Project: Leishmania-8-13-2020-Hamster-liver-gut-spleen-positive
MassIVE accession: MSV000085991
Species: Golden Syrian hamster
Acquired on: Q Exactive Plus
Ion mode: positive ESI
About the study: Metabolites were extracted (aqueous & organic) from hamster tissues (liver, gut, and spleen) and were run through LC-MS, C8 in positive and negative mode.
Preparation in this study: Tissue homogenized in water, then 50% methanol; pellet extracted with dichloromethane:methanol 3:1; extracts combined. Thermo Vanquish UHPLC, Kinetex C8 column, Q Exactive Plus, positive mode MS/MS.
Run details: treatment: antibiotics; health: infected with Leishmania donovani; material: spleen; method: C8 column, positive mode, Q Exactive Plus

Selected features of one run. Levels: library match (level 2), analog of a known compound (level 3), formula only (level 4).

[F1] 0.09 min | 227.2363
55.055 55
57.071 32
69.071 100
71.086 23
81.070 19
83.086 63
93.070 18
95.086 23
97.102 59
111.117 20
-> C15H31O+; most likely C15H30O as [M+H]+. No structure assigned.
Peaks: m/z 111.117 C8H15+ | m/z 97.102 C7H13+ | m/z 95.086 C7H11+ | m/z 83.086 C6H11+ | m/z 81.070 C6H9+ | m/z 71.086 C5H11+ | m/z 69.071 C5H9+ | m/z 57.071 C4H9+ | m/z 55.055 C4H7+

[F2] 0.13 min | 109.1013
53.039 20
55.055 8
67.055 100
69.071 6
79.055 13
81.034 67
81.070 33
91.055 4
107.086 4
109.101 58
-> The ion is C8H13+.
Peaks: m/z 109.101 precursor | m/z 81.070 C6H9+ (loss of C2H4) | m/z 79.055 C6H7+ (loss of C2H6) | m/z 69.071 C5H9+ (loss of C3H4) | m/z 67.055 C5H7+ (loss of C3H6) | m/z 55.055 C4H7+ (loss of C4H6) | m/z 53.039 C4H5+ (loss of C4H8)

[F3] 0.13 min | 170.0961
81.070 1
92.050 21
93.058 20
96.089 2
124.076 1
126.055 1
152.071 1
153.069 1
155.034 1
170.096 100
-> The ion is C12H12N+. Class: Benzene and substituted derivatives.
Peaks: m/z 170.096 precursor | m/z 93.058 C6H7N+• | m/z 92.050 C6H6N+ (loss of C6H6) | m/z 81.070 C6H9+ (loss of C6H3N)

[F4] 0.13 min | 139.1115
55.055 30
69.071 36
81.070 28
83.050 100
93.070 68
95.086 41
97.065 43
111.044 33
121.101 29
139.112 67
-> The ion is C9H15O+.
Peaks: m/z 139.112 precursor | m/z 121.101 C9H13+ (loss of H2O) | m/z 97.065 C6H9O+ (loss of C3H6) | m/z 95.086 C7H11+ (loss of C2H4O) | m/z 93.070 C7H9+ (loss of C2H6O) | m/z 83.050 C5H7O+ (loss of C4H8) | m/z 81.070 C6H9+ (loss of C3H6O) | m/z 69.071 C5H9+ (loss of C4H6O) | m/z 55.055 C4H7+ (loss of C5H8O)

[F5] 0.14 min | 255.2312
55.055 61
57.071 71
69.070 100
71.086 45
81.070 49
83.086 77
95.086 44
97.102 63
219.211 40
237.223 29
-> The ion is C16H31O2+.
Peaks: m/z 237.223 C16H29O+ (loss of H2O) | m/z 219.211 C16H27+ (loss of 2 H2O) | m/z 97.102 C7H13+ | m/z 95.086 C7H11+ | m/z 83.086 C6H11+ | m/z 81.070 C6H9+ | m/z 71.086 C5H11+ | m/z 69.070 C5H9+ | m/z 57.071 C4H9+ | m/z 55.055 C4H7+

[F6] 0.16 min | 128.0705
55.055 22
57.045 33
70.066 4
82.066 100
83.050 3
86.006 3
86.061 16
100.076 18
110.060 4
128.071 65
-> The ion is C6H10NO2+.
Peaks: m/z 128.071 precursor | m/z 110.060 C6H8NO+ (loss of H2O) | m/z 100.076 C5H10NO+ (loss of CO) | m/z 86.061 C4H8NO+ (loss of C2H2O) | m/z 82.066 C5H8N+ (loss of CH2O2) | m/z 70.066 C4H8N+ (loss of C2H2O2) | m/z 55.055 C4H7+ (loss of C2H3NO2)

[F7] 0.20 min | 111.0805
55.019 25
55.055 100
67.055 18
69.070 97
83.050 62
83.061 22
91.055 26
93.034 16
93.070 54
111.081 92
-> The ion is C7H11O+. May be an in-source fragment.
Peaks: m/z 111.081 precursor | m/z 93.070 C7H9+ (loss of H2O) | m/z 83.050 C5H7O+ (loss of C2H4) | m/z 69.070 C5H9+ (loss of C2H2O) | m/z 67.055 C5H7+ (loss of C2H4O) | m/z 55.055 C4H7+ (loss of C3H4O) | m/z 55.019 C3H3O+ (loss of C4H8)

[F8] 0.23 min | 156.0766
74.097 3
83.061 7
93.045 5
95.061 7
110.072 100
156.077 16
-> Level 2: histidine | C6H9N3O2 | [M+H]+ | NC(Cc1cnc[nH]1)C(=O)O.
Peaks: m/z 156.077 precursor | m/z 110.072 C5H8N3+ histidine immonium | m/z 95.061 C5H7N2+ (loss of CH3NO2) | m/z 93.045 C5H5N2+ (loss of CH5NO2) | m/z 83.061 C4H7N2+ (*Cc1cnc[nH]1)

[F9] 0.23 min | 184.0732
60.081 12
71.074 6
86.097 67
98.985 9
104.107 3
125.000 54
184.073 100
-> Phosphocholine, C5H15NO4P, [M]+, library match (level 2). SMILES C[N+](C)(C)CCOP(=O)(O)O.
Peaks: m/z 184.073 precursor | m/z 125.000 C2H6O4P+ (loss of C3H9N) | m/z 104.107 C5H14NO+ choline | m/z 98.985 H4O4P+ (loss of C5H11N) | m/z 86.097 C5H12N+ (loss of H3PO4) | m/z 60.081 C3H10N+ protonated trimethylamine

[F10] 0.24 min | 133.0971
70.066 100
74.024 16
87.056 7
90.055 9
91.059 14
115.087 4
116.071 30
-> The ion is C5H13N2O2+.
Peaks: m/z 116.071 C5H10NO2+ (loss of NH3) | m/z 115.087 C5H11N2O+ (loss of H2O) | m/z 90.055 C3H8NO2+ (loss of C2H5N) | m/z 87.056 C3H7N2O+ (loss of C2H6O) | m/z 74.024 C2H4NO2+ (loss of C3H9N) | m/z 70.066 C4H8N+ (loss of CH5NO2)

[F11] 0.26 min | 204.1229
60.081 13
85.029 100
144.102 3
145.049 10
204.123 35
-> The ion is C9H18NO4+. Class: Carboxylic acids and derivatives.
Peaks: m/z 204.123 precursor | m/z 145.049 C6H9O4+ (loss of C3H9N) | m/z 85.029 C4H5O2+ | m/z 60.081 C3H10N+

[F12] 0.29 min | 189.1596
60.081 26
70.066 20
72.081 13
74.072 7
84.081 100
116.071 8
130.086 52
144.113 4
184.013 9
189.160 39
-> The ion is C9H21N2O2+. Class: Carboxylic acids and derivatives.
Peaks: m/z 189.160 precursor | m/z 130.086 C6H12NO2+ (loss of C3H9N) | m/z 116.071 C5H10NO2+ (loss of C4H11N) | m/z 84.081 C5H10N+ | m/z 72.081 C4H10N+ | m/z 70.066 C4H8N+ | m/z 60.081 C3H10N+

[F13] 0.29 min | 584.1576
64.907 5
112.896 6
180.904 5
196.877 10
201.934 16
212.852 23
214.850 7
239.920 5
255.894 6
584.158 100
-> Not annotated.

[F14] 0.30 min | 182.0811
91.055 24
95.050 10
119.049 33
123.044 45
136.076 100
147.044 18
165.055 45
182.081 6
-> The ion is C9H12NO3+.
Peaks: m/z 182.081 precursor | m/z 165.055 C9H9O3+ (loss of NH3) | m/z 147.044 C9H7O2+ (loss of H2O + NH3) | m/z 136.076 C8H10NO+ (loss of CH2O2) | m/z 123.044 C7H7O2+ (loss of C2H5NO) | m/z 119.049 C8H7O+ (loss of CH5NO2) | m/z 95.050 C6H7O+ (loss of C3H5NO2) | m/z 91.055 C7H7+ (loss of C2H5NO3)

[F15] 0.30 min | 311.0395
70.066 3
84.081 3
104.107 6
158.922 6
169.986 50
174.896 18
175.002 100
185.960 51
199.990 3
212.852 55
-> Unassigned.

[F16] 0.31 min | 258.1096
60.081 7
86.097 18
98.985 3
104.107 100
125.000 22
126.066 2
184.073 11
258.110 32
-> Unassigned.

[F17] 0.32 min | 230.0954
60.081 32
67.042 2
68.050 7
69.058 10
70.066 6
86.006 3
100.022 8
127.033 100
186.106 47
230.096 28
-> Level 2: Ergothioneine | C9H15N3O2S | [M+H]+ | C[N+](C)(C)C(Cc1c[nH]c(=S)[nH]1)C(=O)[O-].
Peaks: m/z 230.096 precursor | m/z 186.106 C8H16N3S+ (loss of CO2) | m/z 127.033 C5H7N2S+ | m/z 100.022 C4H6NS+ | m/z 86.006 C3H4NS+ | m/z 68.050 C4H6N+ | m/z 60.081 C3H10N+ protonated trimethylamine

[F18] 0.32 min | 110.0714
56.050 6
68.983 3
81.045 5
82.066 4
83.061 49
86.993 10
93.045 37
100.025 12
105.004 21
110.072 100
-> C5H8N3+; most likely C5H7N3 as [M+H]+. No structure assigned.
Peaks: m/z 110.072 precursor | m/z 93.045 C5H5N2+ (loss of NH3) | m/z 83.061 C4H7N2+ (loss of HCN) | m/z 81.045 C4H5N2+ (loss of CH3N) | m/z 56.050 C3H6N+ (loss of C2H2N2)

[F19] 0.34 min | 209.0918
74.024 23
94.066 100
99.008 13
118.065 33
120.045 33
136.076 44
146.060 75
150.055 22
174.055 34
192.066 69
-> Level 2: Kynurenine | C10H12N2O3 | [M+H]+ | Nc1ccccc1C(=O)CC(N)C(=O)O.
Peaks: m/z 192.066 C10H10NO3+ (loss of NH3) | m/z 174.055 C10H8NO2+ (loss of H2O + NH3) | m/z 150.055 C8H8NO2+ (loss of C2H5NO) | m/z 146.060 C9H8NO+ (loss of CH5NO2) | m/z 136.076 C8H10NO+ (*CC(=O)c1ccccc1N) | m/z 120.045 C7H6NO+ (*C(=O)c1ccccc1N) | m/z 118.065 C8H8N+ (loss of C2H5NO3) | m/z 99.008 C4H3O3+ | m/z 94.066 C6H8N+ (*c1ccccc1N) | m/z 74.024 C2H4NO2+

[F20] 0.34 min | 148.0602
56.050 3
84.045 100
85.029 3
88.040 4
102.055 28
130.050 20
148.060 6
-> Level 2: glutamic acid | C5H9NO4 | [M+H]+ | NC(CCC(=O)O)C(=O)O.
Peaks: m/z 148.060 precursor | m/z 130.050 C5H8NO3+ (loss of H2O) | m/z 102.055 C4H8NO2+ (loss of CH2O2) | m/z 85.029 C4H5O2+ (loss of CH5NO2) | m/z 84.045 C4H6NO+ (loss of CH2O2 + H2O) | m/z 56.050 C3H6N+ (loss of C2H4O4)

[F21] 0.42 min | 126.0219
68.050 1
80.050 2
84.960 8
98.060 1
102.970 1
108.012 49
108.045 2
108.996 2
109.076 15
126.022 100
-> C2H7NO3S, seen as [M+H]+; assigned to Taurine, NCCS(=O)(=O)O.
Candidates for C2H7NO3S [M+H]+, with the chance of each: Taurine, NCCS(=O)(=O)O 97% | something else 3%
Peaks: m/z 126.022 precursor | m/z 108.996 C2H5O3S+ (loss of NH3) | m/z 108.012 C2H6NO2S+ (loss of H2O)

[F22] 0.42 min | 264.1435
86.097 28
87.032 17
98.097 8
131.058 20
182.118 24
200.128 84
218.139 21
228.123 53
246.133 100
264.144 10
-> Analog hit: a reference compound | CC(C)CC(NC(C=O)C(O)C(O)C(O)CO)C(=O)O | [M+H]+ | delta -30.0106 | -CH2O. Likely C11H21NO6, observed as [M+H]+. The scaffold is a hypothesis.
Peaks: m/z 264.144 precursor | m/z 246.133 C11H20NO5+ (loss of H2O) | m/z 228.123 C11H18NO4+ (loss of 2 H2O) | m/z 218.139 C10H20NO4+ (loss of CH2O2) | m/z 200.128 C10H18NO3+ (loss of CH2O2 + H2O) | m/z 182.118 C10H16NO2+ (loss of CH6O4) | m/z 98.097 C6H12N+ | m/z 86.097 C5H12N+

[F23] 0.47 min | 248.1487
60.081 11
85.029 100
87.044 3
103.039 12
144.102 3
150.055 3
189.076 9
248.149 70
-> C11H21NO5, seen as [M+H]+: CAR 4:0;O.
Peaks: m/z 248.149 precursor | m/z 189.076 C8H13O5+ (loss of C3H9N) | m/z 144.102 C7H14NO2+ | m/z 103.039 C4H7O3+ | m/z 85.029 C4H5O2+ | m/z 60.081 C3H10N+

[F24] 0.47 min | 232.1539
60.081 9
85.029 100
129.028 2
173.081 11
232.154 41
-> CAR 4:0, C11H22NO4, [M]+ (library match).
Peaks: m/z 232.154 precursor | m/z 173.081 C8H13O4+ (loss of C3H9N) | m/z 85.029 C4H5O2+ | m/z 60.081 C3H10N+

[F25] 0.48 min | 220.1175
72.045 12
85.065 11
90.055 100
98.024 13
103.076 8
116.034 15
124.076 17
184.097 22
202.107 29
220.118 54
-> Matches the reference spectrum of pantothenic acid. Formula C9H17NO5, ion [M+H]+, structure CC(C)(CO)C(O)C(=O)NCCC(=O)O.
Peaks: m/z 220.118 precursor | m/z 202.107 C9H16NO4+ (loss of H2O) | m/z 184.097 C9H14NO3+ (loss of 2 H2O) | m/z 124.076 C7H10NO+ (loss of C2H8O4) | m/z 116.034 C4H6NO3+ (*C(=O)NCCC(=O)O) | m/z 103.076 C5H11O2+ (*C(O)C(C)(C)CO) | m/z 98.024 C4H4NO2+ | m/z 90.055 C3H8NO2+ | m/z 85.065 C5H9O+ | m/z 72.045 C3H6NO+

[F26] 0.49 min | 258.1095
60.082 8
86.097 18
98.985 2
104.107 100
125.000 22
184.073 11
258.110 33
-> Not annotated.

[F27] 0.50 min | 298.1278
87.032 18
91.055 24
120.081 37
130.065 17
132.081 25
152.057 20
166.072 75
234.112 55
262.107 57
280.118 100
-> C14H20NO6+; most likely C14H19NO6 as [M+H]+. No structure assigned. Class: Carboxylic acids and derivatives.
Candidates for C14H19NO6 [M+H]+, with the chance of each: O=C(O)C(Cc1ccccc1)NCC(=O)C(O)C(O)CO 17% | O=C(O)C(Cc1ccccc1)NCC1(O)OCC(O)C1O 14% | something else 69%
Peaks: m/z 280.118 C14H18NO5+ (loss of H2O) | m/z 262.107 C14H16NO4+ (loss of 2 H2O) | m/z 234.112 C13H16NO3+ (loss of CH2O2 + H2O) | m/z 166.072 C5H12NO5+ | m/z 152.057 C4H10NO5+ | m/z 132.081 C9H10N+ | m/z 130.065 C9H8N+ | m/z 120.081 C8H10N+ | m/z 91.055 C7H7+

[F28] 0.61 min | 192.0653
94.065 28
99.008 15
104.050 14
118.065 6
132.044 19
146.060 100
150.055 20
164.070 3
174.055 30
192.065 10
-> C10H10NO3+; most likely C10H9NO3 as [M+H]+. No structure assigned.
Peaks: m/z 192.065 precursor | m/z 174.055 C10H8NO2+ (loss of H2O) | m/z 150.055 C8H8NO2+ (loss of C2H2O) | m/z 146.060 C9H8NO+ (loss of CH2O2) | m/z 132.044 C8H6NO+ (loss of C2H4O2) | m/z 118.065 C8H8N+ (loss of C2H2O3) | m/z 104.050 C7H6N+ (loss of C3H4O3) | m/z 99.008 C4H3O3+ (loss of C6H7N) | m/z 94.065 C6H8N+ (loss of C4H2O3)

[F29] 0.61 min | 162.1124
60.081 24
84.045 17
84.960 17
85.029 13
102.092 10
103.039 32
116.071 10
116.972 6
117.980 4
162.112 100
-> The ion is C7H16NO3+.
Peaks: m/z 162.112 precursor | m/z 116.071 C5H10NO2+ (loss of C2H6O) | m/z 103.039 C4H7O3+ (loss of C3H9N) | m/z 102.092 C5H12NO+ (loss of C2H4O2) | m/z 85.029 C4H5O2+ (loss of C3H11NO) | m/z 84.045 C4H6NO+ (loss of C3H10O2) | m/z 60.081 C3H10N+

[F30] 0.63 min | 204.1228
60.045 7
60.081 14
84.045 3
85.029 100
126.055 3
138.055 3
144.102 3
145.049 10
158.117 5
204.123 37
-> The ion is C9H18NO4+. Class: Carboxylic acids and derivatives.
Peaks: m/z 204.123 precursor | m/z 158.117 C8H16NO2+ (loss of CH2O2) | m/z 145.049 C6H9O4+ (loss of C3H9N) | m/z 85.029 C4H5O2+ | m/z 60.081 C3H10N+ | m/z 60.045 C2H6NO+

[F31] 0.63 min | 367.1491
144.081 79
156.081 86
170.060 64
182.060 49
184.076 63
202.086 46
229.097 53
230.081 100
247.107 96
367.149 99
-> Formula C17H22N2O7, ion [M+H]+. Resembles 1-beta-D-Glucopyranosyl-L-tryptophan (NC(Cc1cn(C2OC(CO)C(O)C(O)C2O)c2ccccc12)C(=O)O) but not peak for peak; possibly an isomer.
Peaks: m/z 367.149 precursor | m/z 230.081 C13H12NO3+ | m/z 229.097 C13H13N2O2+ | m/z 202.086 C12H12NO2+ | m/z 184.076 C12H10NO+ | m/z 182.060 C12H8NO+ | m/z 170.060 C11H8NO+ | m/z 156.081 C11H10N+ | m/z 144.081 C10H10N+

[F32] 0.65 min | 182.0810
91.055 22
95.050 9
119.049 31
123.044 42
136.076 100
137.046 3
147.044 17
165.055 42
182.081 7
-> The ion is C9H12NO3+.
Peaks: m/z 182.081 precursor | m/z 165.055 C9H9O3+ (loss of NH3) | m/z 147.044 C9H7O2+ (loss of H2O + NH3) | m/z 136.076 C8H10NO+ (loss of CH2O2) | m/z 123.044 C7H7O2+ (loss of C2H5NO) | m/z 119.049 C8H7O+ (loss of CH5NO2) | m/z 95.050 C6H7O+ (loss of C3H5NO2) | m/z 91.055 C7H7+ (loss of C2H5NO3)

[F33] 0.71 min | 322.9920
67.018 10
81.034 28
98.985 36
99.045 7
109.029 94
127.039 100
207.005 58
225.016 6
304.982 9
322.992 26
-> The ion is C6H13O11P2+.
Candidates for C6H14O12P2 [M+H-H2O]+, with the chance of each: Fosfructose, O=P(O)(O)OCC1OC(O)(COP(=O)(O)O)C(O)C1O 30% | 1,6-di-O-phosphono-fructose, O=C(COP(=O)(O)O)C(O)C(O)C(O)COP(=O)(O)O 7% | something else 63%
Peaks: m/z 322.992 precursor | m/z 304.982 C6H11O10P2+ (loss of H2O) | m/z 225.016 C6H10O7P+ (loss of H3PO4) | m/z 127.039 C6H7O3+ | m/z 109.029 C6H5O2+ | m/z 99.045 C5H7O2+ | m/z 98.985 H4O4P+ | m/z 81.034 C5H5O+ | m/z 67.018 C4H3O+

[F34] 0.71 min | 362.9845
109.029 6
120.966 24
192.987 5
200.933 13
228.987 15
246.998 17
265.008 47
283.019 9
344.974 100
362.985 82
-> C6H14NaO12P2+; most likely C6H14O12P2 as [M+Na]+. No structure assigned. Class: Organooxygen compounds.
Candidates for C6H14O12P2 [M+Na]+, with the chance of each: 1,6-di-O-phosphono-fructose, O=C(COP(=O)(O)O)C(O)C(O)C(O)COP(=O)(O)O 48% | Fosfructose, O=P(O)(O)OCC1OC(O)(COP(=O)(O)O)C(O)C1O 13% | O=C(COP(=O)(O)O)C(O)C(O)C(CO)OP(=O)(O)O 5% | O=C(CO)C(OP(=O)(O)O)C(O)C(O)COP(=O)(O)O 4% | something else 30%
Peaks: m/z 362.985 precursor | m/z 344.974 C6H12NaO11P2+ (loss of H2O) | m/z 283.019 C6H13NaO9P+ (loss of HPO3) | m/z 265.008 C6H11NaO8P+ (loss of H3PO4) | m/z 228.987 CH11O9P2+ | m/z 200.933 H4NaO7P2+ | m/z 192.987 C3H7NaO6P+ | m/z 109.029 C6H5O2+

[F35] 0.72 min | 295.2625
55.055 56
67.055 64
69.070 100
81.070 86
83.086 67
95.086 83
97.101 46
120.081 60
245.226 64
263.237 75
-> Unknown.

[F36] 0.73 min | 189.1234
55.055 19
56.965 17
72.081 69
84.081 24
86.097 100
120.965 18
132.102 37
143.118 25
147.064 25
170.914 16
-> C8H17N2O3+; most likely C8H16N2O3 as [M+H]+. No structure assigned. Class: Carboxylic acids and derivatives.
Candidates for C8H16N2O3 [M+H]+, with the chance of each: Gly-Ile, CCC(C)C(NC(=O)CN)C(=O)O 17% | Gly-Leu, CC(C)CC(NC(=O)CN)C(=O)O 6% | something else 77%
Peaks: m/z 143.118 C7H15N2O+ (loss of CH2O2) | m/z 132.102 C6H14NO2+ (loss of C2H3NO) | m/z 86.097 C5H12N+ | m/z 84.081 C5H10N+ | m/z 72.081 C4H10N+ | m/z 55.055 C4H7+

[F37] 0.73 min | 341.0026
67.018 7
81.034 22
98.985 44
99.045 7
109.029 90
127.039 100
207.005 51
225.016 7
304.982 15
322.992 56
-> C6H15O12P2+; most likely C6H14O12P2 as [M+H]+. No structure assigned.
Candidates for C6H14O12P2 [M+H]+, with the chance of each: 1,6-di-O-phosphono-fructose, O=C(COP(=O)(O)O)C(O)C(O)C(O)COP(=O)(O)O 16% | Fosfructose, O=P(O)(O)OCC1OC(O)(COP(=O)(O)O)C(O)C1O 14% | 1D-Myo-inositol 1,3-bisphosphate, O=P(O)(O)OC1C(O)C(O)C(O)C(OP(=O)(O)O)C1O 9% | Glucose-1,6-diphosphate, O=P(O)(O)OCC1OC(OP(=O)(O)O)C(O)C(O)C1O 7% | O=P(O)(O)OCC1OC(O)C(OP(=O)(O)O)C(O)C1O (in silico) 4% | something else 50%
Peaks: m/z 322.992 C6H13O11P2+ (loss of H2O) | m/z 304.982 C6H11O10P2+ (loss of 2 H2O) | m/z 127.039 C6H7O3+ | m/z 109.029 C6H5O2+ | m/z 99.045 C5H7O2+ | m/z 98.985 H4O4P+ | m/z 81.034 C5H5O+ | m/z 67.018 C4H3O+

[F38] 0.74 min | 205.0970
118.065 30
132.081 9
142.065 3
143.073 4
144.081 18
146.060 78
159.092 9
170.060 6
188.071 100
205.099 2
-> Neutral formula C11H12N2O2 ([M+H]+); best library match Tryptophan, SMILES c1cccc2[nH]cc(CC(N)C(=O)O)c12. The isomer O=C(O)CNCc1c[nH]c2ccccc12 fits about as well.
Peaks: m/z 205.099 precursor | m/z 188.071 C11H10NO2+ (loss of NH3) | m/z 170.060 C11H8NO+ (loss of H2O + NH3) | m/z 159.092 C10H11N2+ (loss of CH2O2) | m/z 146.060 C9H8NO+ (loss of C2H5NO) | m/z 144.081 C10H10N+ (loss of CH3NO2) | m/z 142.065 C10H8N+ (loss of CH5NO2) | m/z 132.081 C9H10N+ (loss of C2H3NO2) | m/z 118.065 C8H8N+ (loss of C3H5NO2)
